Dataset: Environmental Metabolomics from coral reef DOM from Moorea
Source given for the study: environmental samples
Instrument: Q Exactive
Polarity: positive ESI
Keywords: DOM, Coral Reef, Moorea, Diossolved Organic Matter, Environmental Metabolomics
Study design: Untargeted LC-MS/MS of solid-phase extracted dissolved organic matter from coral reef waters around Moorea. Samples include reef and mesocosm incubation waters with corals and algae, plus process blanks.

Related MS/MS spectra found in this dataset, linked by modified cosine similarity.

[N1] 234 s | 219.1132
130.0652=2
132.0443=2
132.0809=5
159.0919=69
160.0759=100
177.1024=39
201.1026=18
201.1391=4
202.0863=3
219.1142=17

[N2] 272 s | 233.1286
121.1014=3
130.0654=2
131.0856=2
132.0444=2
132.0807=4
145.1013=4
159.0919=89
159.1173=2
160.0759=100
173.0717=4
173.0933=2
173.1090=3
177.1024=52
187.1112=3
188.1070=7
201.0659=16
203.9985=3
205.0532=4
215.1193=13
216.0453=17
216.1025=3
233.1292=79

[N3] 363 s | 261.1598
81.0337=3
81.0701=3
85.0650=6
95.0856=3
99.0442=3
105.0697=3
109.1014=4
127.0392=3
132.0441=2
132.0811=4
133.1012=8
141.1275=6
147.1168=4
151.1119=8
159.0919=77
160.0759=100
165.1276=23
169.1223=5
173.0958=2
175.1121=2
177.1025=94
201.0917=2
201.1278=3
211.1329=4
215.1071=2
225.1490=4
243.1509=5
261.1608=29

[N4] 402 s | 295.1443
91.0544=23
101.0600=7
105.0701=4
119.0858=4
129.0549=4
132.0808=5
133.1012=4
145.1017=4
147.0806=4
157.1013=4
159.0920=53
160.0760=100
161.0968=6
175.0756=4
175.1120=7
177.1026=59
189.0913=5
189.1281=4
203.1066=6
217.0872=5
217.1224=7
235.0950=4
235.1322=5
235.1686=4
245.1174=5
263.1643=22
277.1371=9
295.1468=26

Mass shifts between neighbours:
N3 - N1: 42.0467 (+C3H6)
N3 - N2: 28.0312 (+C2H4)
N4 - N1: 76.0311 (+C6H4)

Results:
N3: Tentative: C5:0 Serotonin (C15H20N2O2, [M+H]+), CCCCC(=O)NCCc1c[nH]c2ccc(O)cc12, or a close isomer.
N1: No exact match. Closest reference: C5:0 Serotonin, CCCCC(=O)NCCc1c[nH]c2ccc(O)cc12 ([M+H]+ 261.1598), shifted by -42.0470 (-C3H6). Formula C12H14N2O2, [M+H]+. Treat the relationship as a lead only.
N2: Ion C13H17N2O2+, likely [M+H]+ of C13H16N2O2; structure open.
N4: Ion C18H19N2O2+, likely [M+H]+ of C18H18N2O2; structure open. Estimated probability 0.97.
